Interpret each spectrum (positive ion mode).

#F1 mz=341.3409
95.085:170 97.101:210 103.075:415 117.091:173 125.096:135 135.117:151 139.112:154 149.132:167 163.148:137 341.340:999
Ion formula C22H45O2+; adduct and structure open. Class: Fatty Acyls. Estimated probability 1.00. tR 3264 s.
Assigned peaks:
  95.085 C7H11+
  97.101 C7H13+
  103.075 C5H11O2+
  117.091 C6H13O2+
  125.096 C8H13O+
  135.117 C10H15+
  139.112 C9H15O+
  149.132 C11H17+ (C11H28O2 lost)
  163.148 C12H19+ (C10H26O2 lost)
  341.340 C22H45O2+ (precursor)

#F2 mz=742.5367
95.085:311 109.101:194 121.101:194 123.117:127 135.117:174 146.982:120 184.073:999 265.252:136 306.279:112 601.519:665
Ion formula C41H77NO8P+; adduct and structure open. Class: Glycerophospholipids. Estimated probability 1.00. tR 3265 s.
Assigned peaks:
  95.085 C7H11+
  109.101 C8H13+
  121.101 C9H13+
  123.117 C9H15+
  135.117 C10H15+
  184.073 C5H15NO4P+
  265.252 C18H33O+
  306.279 C20H36NO+
  601.519 C39H69O4+ (C2H8NO4P lost)

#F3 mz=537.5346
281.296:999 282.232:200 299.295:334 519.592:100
Ion formula C34H69N2O2+; adduct and structure open. Estimated probability 0.96. tR 3441 s.
Structure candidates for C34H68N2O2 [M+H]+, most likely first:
  2-hexyl-N-[2-(2-hexyldecanoylamino)ethyl]decanamide, CCCCCCCCC(CCCCCC)C(=O)NCCNC(=O)C(CCCCCC)CCCCCCCC, p=24%
  other, p=76%
Assigned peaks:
  281.296 C18H37N2+
  299.295 C19H39O2+

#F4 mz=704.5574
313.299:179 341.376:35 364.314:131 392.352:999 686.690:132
Ion formula C39H79NO7P+; adduct and structure open. Class: Glycerophospholipids. Estimated probability 0.95. tR 3638 s.
Assigned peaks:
  392.352 C25H46NO2+

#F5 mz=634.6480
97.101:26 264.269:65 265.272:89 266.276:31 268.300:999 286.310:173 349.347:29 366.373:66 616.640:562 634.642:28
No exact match. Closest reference: Cer 42:2;O2 ([M+H-H2O]+ 630.6184), shifted by +4.0313 (+H4). (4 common, 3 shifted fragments) Ion formula C42H84NO2+. Reads as four more hydrogens. Treat the relationship as a lead only. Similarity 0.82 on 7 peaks. tR 3930 s.
Assigned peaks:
  264.269 C18H34N+
  268.300 C18H38N+
  286.310 C18H40NO+
  616.640 C42H82NO+ (H2O lost)

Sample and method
Species: Homo sapiens
Mass spectrometer: LTQ Orbitrap Velos
Study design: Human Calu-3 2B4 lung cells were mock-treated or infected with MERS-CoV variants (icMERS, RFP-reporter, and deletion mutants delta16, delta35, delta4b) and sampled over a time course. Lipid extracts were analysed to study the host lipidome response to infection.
Material: Calu-3 2B4 cells
Time: 18 hours
Treatment: MERS-CoV delta4b mutant infection
Method: lipidomics, positive mode
Title: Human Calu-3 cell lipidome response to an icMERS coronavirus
